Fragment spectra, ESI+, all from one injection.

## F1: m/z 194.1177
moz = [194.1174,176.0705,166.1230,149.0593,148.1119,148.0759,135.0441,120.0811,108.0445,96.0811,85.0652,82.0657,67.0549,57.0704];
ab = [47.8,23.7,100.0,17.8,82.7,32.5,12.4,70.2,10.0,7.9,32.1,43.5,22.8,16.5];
ann = ["precursor","","C10H16NO+","C9H9O2+","C10H14N+","C9H10NO+","C8H7O2+","C8H10N+","C6H6NO+","C6H10N+","C5H9O+","C5H8N+","C5H7+","C4H9+"]
Interpretation: The ion is C11H16NO2+. Eluted at 2.0 min.

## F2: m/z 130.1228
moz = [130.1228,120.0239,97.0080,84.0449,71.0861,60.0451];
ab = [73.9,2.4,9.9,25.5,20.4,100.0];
ann = ["precursor","","","","C5H11+","C2H6NO+"]
Interpretation: C7H16NO+; most likely C7H15NO as [M+H]+. No structure assigned. Eluted at 2.0 min.
Ranked candidates for C7H15NO [M+H]+: N-(2-methylbutyl)acetamide, CCC(C)CNC(C)=O: 0.11 | N-pentylacetamide, CCCCCNC(C)=O: 0.09 | N-(3-Methylbutyl)acetamide, CC(=O)NCCC(C)C: 0.07 | something else: 0.73

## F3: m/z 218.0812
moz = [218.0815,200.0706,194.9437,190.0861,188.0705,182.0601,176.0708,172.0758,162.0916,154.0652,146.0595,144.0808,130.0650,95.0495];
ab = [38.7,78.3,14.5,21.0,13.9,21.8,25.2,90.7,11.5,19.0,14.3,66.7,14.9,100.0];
ann = ["precursor","C12H10NO2+","","C11H12NO2+","C11H10NO2+","C12H8NO+","C10H10NO2+","C11H10NO+","C10H12NO+","C11H8N+","C9H8NO+","C10H10N+","C9H8N+","C6H7O+"]
Interpretation: The ion is C12H12NO3+. Eluted at 2.0 min.
Ranked candidates for C12H13NO4 [M+H-H2O]+: O=Cc1ccc(CO)n1Cc1ccc(CO)o1: 0.30 | something else: 0.70

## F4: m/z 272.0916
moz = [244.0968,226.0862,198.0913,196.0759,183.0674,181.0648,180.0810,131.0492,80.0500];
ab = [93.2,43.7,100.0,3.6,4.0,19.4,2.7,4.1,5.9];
ann = ["C14H14NO3+","C14H12NO2+","C13H12NO+","","","C13H9O+","","C9H7O+","C5H6N+"]
Interpretation: The ion is C15H14NO4+. Eluted at 2.0 min.
Ranked candidates for C15H13NO4 [M+H]+: O=Cc1ccc2n1C(Cc1ccc(O)cc1)C(=O)OC2: 0.10 | something else: 0.90

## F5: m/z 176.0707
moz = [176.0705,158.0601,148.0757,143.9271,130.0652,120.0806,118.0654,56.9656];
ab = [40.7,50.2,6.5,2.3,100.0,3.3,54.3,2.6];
ann = ["precursor","C10H8NO+","C9H10NO+","","C9H8N+","","C8H8N+",""]
Interpretation: The ion is C10H10NO2+. May be an in-source fragment. Eluted at 2.0 min.

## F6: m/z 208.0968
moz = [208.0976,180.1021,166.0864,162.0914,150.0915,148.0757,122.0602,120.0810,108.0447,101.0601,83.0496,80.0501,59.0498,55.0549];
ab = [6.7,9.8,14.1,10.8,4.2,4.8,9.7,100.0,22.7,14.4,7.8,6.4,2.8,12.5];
ann = ["precursor","C10H14NO2+","C9H12NO2+","C10H12NO+","C9H12NO+","C9H10NO+","C7H8NO+","C8H10N+","C6H6NO+","C5H9O2+","C5H7O+","C5H6N+","","C4H7+"]
Interpretation: C11H14NO3+; most likely C11H13NO3 as [M+H]+. No structure assigned. Eluted at 2.0 min.
Ranked candidates for C11H13NO3 [M+H]+: N-acetylphenylalanine, CC(=O)NC(Cc1ccccc1)C(=O)O: 0.36 | something else: 0.64

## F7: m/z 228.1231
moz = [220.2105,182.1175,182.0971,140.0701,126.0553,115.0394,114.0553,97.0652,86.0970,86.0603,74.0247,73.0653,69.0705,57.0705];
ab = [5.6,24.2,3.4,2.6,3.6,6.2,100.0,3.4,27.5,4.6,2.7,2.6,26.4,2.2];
ann = ["","C10H16NO2+","","","","C5H7O3+","C5H8NO2+","","C5H12N+","C4H8NO+","","","C5H9+",""]
Interpretation: The ion is C11H18NO4+. Eluted at 2.1 min.
Ranked candidates: CCC(C)C(C(=O)O)N1C(=O)CC(C)C1=O as [M+H]+: 0.06 | CCC(C)C(NC(=O)C(C)CC(=O)O)C(=O)O as [M+H-H2O]+ (in silico): 0.04 | something else: 0.90

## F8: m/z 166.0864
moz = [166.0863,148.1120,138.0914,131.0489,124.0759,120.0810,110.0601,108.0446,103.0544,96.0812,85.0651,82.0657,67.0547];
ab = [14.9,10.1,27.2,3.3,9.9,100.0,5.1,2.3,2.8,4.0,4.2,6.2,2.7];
ann = ["precursor","","C8H12NO+","","C7H10NO+","C8H10N+","C6H8NO+","","","","C5H9O+","C5H8N+",""]
Interpretation: The ion is C9H12NO2+. Eluted at 2.1 min.

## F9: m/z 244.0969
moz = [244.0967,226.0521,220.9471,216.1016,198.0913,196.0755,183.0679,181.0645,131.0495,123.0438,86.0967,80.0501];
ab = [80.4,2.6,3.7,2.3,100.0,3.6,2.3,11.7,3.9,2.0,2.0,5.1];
ann = ["precursor","","","","C13H12NO+","","","C13H9O+","","","","C5H6N+"]
Interpretation: The ion is C14H14NO3+. Eluted at 2.1 min.

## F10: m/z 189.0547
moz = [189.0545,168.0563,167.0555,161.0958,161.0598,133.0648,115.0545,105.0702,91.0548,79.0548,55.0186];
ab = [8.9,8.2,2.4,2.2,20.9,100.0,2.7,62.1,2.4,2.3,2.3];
ann = ["precursor","","","","C10H9O2+","C9H9O+","","C8H9+","","",""]
Interpretation: The ion is C11H9O3+. Eluted at 2.1 min.

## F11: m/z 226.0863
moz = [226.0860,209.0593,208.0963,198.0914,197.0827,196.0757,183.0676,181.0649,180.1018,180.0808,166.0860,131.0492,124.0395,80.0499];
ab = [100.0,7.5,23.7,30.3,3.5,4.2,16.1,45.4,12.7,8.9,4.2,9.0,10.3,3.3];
ann = ["precursor","C14H9O2+","","C13H12NO+","","C13H10NO+","C12H9NO+•","C13H9O+","","C13H10N+","","C9H7O+","C6H6NO2+","C5H6N+"]
Interpretation: The ion is C14H12NO2+. Eluted at 2.1 min.

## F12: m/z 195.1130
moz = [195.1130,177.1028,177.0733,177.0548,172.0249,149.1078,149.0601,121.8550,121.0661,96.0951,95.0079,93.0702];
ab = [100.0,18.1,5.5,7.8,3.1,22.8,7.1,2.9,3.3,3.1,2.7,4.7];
ann = ["precursor","C10H13N2O+","","","","C9H13N2+","C9H9O2+","","","","","C7H9+"]
Interpretation: The ion is C10H15N2O2+. Eluted at 2.2 min.
Ranked candidates for C10H14N2O2 [M+H]+: 3-ethyl-4-(1H-imidazol-5-ylmethyl)oxolan-2-one, CCC1C(=O)OCC1Cc1cnc[nH]1: 0.10 | something else: 0.90

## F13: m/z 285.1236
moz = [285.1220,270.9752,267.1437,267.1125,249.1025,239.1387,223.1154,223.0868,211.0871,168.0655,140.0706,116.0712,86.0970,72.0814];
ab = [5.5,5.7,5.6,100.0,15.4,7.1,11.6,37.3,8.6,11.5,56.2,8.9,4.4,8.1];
ann = ["precursor","","","C16H15N2O2+","C16H13N2O+","","","C14H11N2O+","C13H11N2O+","C8H10NO3+","C7H10NO2+","C5H10NO2+","","C4H10N+"]
Interpretation: The ion is C16H17N2O3+. This ion alone may not settle the call. Eluted at 2.2 min.

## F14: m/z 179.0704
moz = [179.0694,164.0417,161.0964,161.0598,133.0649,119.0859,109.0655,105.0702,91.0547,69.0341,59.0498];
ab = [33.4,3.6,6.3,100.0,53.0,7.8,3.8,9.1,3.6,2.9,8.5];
ann = ["precursor","","","C10H9O2+","C9H9O+","","","C8H9+","","","C3H7O+"]
Interpretation: C10H11O3+; most likely C10H10O3 as [M+H]+. No structure assigned. Eluted at 2.2 min.

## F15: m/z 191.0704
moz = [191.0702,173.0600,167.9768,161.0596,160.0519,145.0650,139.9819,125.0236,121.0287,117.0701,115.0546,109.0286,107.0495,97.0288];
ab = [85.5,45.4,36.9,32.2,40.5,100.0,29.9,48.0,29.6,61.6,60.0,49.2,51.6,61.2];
ann = ["precursor","C11H9O2+","","C10H9O2+","C10H8O2+•","C10H9O+","","C6H5O3+","C7H5O2+","C9H9+","C9H7+","C6H5O2+","C7H7O+","C5H5O2+"]
Interpretation: The ion is best explained as C11H11O3+. Eluted at 2.2 min.

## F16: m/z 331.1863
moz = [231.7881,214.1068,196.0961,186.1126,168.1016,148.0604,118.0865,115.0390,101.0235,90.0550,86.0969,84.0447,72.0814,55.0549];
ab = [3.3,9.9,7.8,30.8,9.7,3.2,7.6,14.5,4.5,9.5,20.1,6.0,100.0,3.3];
ann = ["","C10H16NO4+","","C9H16NO3+","C9H14NO2+","","C5H12NO2+","C5H7O3+","C4H5O3+","C3H8NO2+","C5H12N+","C4H6NO+","C4H10N+",""]
Interpretation: C15H27N2O6+; most likely C15H26N2O6 as [M+H]+. No structure assigned. Eluted at 2.3 min.

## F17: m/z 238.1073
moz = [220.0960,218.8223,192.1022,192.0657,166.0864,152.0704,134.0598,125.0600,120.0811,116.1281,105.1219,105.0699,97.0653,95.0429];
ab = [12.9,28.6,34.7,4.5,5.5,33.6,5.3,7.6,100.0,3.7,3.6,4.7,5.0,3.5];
ann = ["","","C11H14NO2+","C10H10NO3+","C9H12NO2+","C8H10NO2+","C8H8NO+","C7H9O2+","C8H10N+","","","C8H9+","C6H9O+",""]
Interpretation: C12H16NO4+; most likely C12H15NO4 as [M+H]+. No structure assigned. Eluted at 2.3 min.

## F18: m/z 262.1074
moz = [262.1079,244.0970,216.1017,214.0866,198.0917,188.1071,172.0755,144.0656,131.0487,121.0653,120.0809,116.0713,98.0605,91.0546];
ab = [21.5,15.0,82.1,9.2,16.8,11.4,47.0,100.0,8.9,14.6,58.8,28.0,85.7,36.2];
ann = ["precursor","C14H14NO3+","C13H14NO2+","C13H12NO2+","C13H12NO+","C12H14NO+","C11H10NO+","C6H10NO3+","C9H7O+","C8H9O+","C8H10N+","C5H10NO2+","C5H8NO+","C7H7+"]
Interpretation: The ion is C14H16NO4+. Eluted at 2.4 min.

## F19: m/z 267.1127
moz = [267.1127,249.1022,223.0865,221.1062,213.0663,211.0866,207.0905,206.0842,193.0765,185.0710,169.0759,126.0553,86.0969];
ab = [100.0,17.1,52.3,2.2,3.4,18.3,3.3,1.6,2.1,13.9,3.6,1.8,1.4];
ann = ["precursor","C16H13N2O+","C14H11N2O+","","C12H9N2O2+","C13H11N2O+","","","C13H9N2+","C11H9N2O+","C11H9N2+","",""]
Interpretation: The ion is C16H15N2O2+. Eluted at 2.4 min.

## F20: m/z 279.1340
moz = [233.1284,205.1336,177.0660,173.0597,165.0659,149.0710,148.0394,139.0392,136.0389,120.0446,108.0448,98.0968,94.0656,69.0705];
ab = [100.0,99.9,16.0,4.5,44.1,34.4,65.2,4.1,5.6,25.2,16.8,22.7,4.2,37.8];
ann = ["C13H17N2O2+","C12H17N2O+","C9H9N2O2+","C11H9O2+","C8H9N2O2+","C8H9N2O+","C8H6NO2+","C7H7O3+","C7H6NO2+","C7H6NO+","C6H6NO+","C6H12N+","C6H8N+","C5H9+"]
Interpretation: Tentative composition C14H19N2O4+. Eluted at 2.4 min.

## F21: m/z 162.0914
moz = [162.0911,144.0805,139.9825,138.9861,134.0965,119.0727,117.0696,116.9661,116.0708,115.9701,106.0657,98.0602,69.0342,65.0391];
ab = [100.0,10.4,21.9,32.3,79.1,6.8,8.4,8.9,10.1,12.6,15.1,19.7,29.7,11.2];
ann = ["precursor","C10H10N+","","","C9H12N+","","C9H9+","","","","C7H8N+","C5H8NO+","C4H5O+","C5H5+"]
Interpretation: The ion is C10H12NO+. Eluted at 2.4 min.

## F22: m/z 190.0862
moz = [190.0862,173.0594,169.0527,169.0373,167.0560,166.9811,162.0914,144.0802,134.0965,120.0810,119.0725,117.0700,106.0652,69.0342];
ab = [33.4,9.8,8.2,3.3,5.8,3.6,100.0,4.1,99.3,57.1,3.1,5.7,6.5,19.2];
ann = ["precursor","C11H9O2+","","","","","C10H12NO+","C10H10N+","C9H12N+","C8H10N+","","C9H9+","C7H8N+","C4H5O+"]
Interpretation: The ion is C11H12NO2+. Eluted at 2.4 min.
Ranked candidates for C11H11NO2 [M+H]+: N-(4-formylphenyl)-2-methylprop-2-enamide, C=C(C)C(=O)Nc1ccc(C=O)cc1: 0.27 | something else: 0.73

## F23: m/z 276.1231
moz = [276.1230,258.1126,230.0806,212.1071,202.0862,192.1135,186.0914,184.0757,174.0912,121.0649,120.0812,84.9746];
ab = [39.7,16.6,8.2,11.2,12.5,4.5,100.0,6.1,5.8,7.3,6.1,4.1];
ann = ["precursor","C15H16NO3+","C13H12NO3+","C14H14NO+","C12H12NO2+","","C12H12NO+","C12H10NO+","C11H12NO+","C8H9O+","C8H10N+",""]
Interpretation: The ion is C15H18NO4+. Eluted at 2.4 min.

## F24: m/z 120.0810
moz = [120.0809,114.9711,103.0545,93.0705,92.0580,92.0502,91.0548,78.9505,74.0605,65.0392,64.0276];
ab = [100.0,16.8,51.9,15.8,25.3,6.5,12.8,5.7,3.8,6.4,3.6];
ann = ["precursor","","C8H7+","C7H9+","","C6H6N+","C7H7+","","","C5H5+",""]
Interpretation: The ion is C8H10N+. Eluted at 2.5 min.

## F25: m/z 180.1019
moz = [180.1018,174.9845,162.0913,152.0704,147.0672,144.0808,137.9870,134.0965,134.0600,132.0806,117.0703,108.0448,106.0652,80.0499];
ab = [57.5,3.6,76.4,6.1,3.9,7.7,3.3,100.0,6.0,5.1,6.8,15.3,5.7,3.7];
ann = ["precursor","","C10H12NO+","C8H10NO2+","","C10H10N+","","C9H12N+","C8H8NO+","C9H10N+","C9H9+","C6H6NO+","C7H8N+",""]
Interpretation: C10H14NO2+; most likely C10H13NO2 as [M+H]+. No structure assigned. Eluted at 2.5 min.

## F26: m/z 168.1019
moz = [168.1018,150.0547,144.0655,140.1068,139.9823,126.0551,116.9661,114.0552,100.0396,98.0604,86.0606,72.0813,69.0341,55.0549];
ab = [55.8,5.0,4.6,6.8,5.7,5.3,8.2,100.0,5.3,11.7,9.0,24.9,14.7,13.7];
ann = ["precursor","","","C8H14NO+","","C6H8NO2+","","C5H8NO2+","C4H6NO2+","C5H8NO+","C4H8NO+","C4H10N+","C4H5O+","C4H7+"]
Interpretation: The ion is C9H14NO2+. Eluted at 2.5 min.

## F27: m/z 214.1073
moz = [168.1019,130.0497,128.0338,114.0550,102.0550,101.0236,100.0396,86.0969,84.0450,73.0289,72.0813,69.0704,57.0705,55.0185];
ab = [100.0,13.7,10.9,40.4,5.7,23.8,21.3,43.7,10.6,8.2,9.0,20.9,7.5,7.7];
ann = ["C9H14NO2+","C5H8NO3+","C5H6NO3+","C5H8NO2+","C4H8NO2+","C4H5O3+","C4H6NO2+","C5H12N+","C4H6NO+","C3H5O2+","C4H10N+","C5H9+","C4H9+","C3H3O+"]
Interpretation: The ion is C10H16NO4+. Eluted at 2.5 min.

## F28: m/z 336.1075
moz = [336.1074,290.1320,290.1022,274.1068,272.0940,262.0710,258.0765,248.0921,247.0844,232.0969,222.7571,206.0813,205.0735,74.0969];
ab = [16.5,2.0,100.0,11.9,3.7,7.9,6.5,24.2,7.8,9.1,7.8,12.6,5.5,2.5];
ann = ["precursor","","C15H16NO5+","","","C13H12NO5+","C14H12NO4+","C13H14NO4+","","C13H14NO3+","","C11H12NO3+","",""]
Interpretation: C16H18NO7+; most likely C16H17NO7 as [M+H]+. No structure assigned. Eluted at 2.5 min.
Ranked candidates for C16H17NO7 [M+H]+: Salfredin A7, CC(C(=O)O)C1Cc2c(cc3c(c2O)CN(C(C)C(=O)O)C3=O)O1: 0.19 | something else: 0.81

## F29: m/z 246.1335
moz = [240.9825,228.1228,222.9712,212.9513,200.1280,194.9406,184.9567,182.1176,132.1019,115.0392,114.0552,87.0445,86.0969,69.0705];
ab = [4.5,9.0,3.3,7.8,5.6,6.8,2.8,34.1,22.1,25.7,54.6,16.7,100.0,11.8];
ann = ["","C11H18NO4+","","","C10H18NO3+","","","C10H16NO2+","C6H14NO2+","C5H7O3+","C5H8NO2+","C4H7O2+","C5H12N+","C5H9+"]
Interpretation: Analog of 2-(3-carboxypropanoylamino)-3-methylpentanoic acid (CCC(C)C(NC(=O)CCC(=O)O)C(=O)O); mass difference +14.0157, +CH2. Formula C11H19NO5, [M+H]+. Probably one more CH2 (methylated form or homolog); the site is not known. The scaffold is a hypothesis. Eluted at 2.5 min.

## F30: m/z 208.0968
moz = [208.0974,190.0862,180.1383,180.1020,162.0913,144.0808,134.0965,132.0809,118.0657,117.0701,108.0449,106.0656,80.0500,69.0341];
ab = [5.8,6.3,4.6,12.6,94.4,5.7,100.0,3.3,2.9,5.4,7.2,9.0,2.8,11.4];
ann = ["precursor","C11H12NO2+","","C10H14NO2+","C10H12NO+","C10H10N+","C9H12N+","","","C9H9+","C6H6NO+","C7H8N+","","C4H5O+"]
Interpretation: The ion is C11H14NO3+. Eluted at 2.5 min.
Ranked candidates for C11H13NO3 [M+H]+: CC(C)C1C(=O)OCc2ccc(C=O)n21: 0.15 | something else: 0.85

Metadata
Listed for the study as a whole: Botrytis cinerea, Bacillus subtilis
Mass spectrometer: Q Exactive HF
Sample: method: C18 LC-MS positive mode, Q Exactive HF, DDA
Data set: Botrytis-Bacillus - Interaction
Keywords: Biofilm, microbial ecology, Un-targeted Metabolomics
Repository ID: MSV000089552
